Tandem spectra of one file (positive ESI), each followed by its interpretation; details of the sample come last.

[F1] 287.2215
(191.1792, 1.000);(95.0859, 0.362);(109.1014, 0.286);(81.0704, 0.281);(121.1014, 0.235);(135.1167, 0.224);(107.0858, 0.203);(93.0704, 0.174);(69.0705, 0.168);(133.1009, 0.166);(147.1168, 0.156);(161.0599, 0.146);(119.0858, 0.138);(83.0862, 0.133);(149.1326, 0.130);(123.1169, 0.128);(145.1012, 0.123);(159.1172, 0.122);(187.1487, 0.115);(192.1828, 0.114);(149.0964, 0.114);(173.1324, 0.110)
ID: Likely formula C16H30O4 ([M+H]+, ion C16H31O4+). Confidence 0.93. RT = 523 s

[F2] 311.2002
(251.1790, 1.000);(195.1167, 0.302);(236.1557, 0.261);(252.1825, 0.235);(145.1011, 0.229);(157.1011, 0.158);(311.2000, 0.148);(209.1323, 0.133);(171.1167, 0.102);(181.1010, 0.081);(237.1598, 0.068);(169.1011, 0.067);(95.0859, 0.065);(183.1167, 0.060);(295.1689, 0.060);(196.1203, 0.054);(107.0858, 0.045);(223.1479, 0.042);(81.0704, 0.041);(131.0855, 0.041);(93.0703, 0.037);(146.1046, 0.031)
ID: The ion is C21H27O2+. Confidence 1.00. RT = 523 s.
Possible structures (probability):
- Methyl 7,15-dihydroxydehydroabietate, COC(=O)C1(C)CCCC2(C)c3ccc(C(C)(C)O)cc3C(O)CC12 as [M+H-2H2O]+ 0.10
- COC(=O)C1(C)CCCC2(C)C1=CC(O)c1cc(C(C)C)ccc12 as [M+H-H2O]+ 0.10
- none of these 0.80

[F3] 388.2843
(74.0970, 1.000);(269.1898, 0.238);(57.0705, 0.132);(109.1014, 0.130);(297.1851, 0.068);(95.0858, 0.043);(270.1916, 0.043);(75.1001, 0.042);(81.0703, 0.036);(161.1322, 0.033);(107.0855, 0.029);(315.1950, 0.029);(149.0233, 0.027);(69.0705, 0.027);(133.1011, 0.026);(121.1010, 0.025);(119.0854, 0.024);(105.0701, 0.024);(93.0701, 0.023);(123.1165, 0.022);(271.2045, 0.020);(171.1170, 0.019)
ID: Assigned ions: 269.1898 C19H25O+, 74.0970 C4H12N+. The ion is C24H38NO3+. Confidence 1.00. RT = 525 s

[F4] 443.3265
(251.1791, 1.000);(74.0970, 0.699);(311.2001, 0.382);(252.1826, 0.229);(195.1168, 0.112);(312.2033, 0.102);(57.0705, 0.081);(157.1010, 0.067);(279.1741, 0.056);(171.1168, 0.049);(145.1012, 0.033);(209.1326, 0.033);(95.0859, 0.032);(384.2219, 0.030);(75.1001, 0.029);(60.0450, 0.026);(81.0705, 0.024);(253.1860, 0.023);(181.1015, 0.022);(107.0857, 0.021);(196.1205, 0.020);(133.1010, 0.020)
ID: Not annotated. RT = 523 s

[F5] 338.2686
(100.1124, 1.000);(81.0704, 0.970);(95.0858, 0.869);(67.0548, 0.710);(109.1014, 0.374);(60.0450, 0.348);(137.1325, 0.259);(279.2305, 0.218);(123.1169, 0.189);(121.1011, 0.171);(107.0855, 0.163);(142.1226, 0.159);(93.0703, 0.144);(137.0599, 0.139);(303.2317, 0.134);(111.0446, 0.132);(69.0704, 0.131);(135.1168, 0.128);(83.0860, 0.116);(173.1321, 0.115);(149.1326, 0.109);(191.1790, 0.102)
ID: The ion is C20H36NO3+. Confidence 1.00. RT = 525 s

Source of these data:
Source given for the study: environmental samples
Acquired on: Q Exactive HF
Preparation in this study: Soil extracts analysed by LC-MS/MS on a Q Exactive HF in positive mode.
Method: positive mode LC-MS/MS, Q Exactive HF
Material: forest soil
Setting: forest
Data set: Tuebingen Forest Soil Meta-Metabolome
Repository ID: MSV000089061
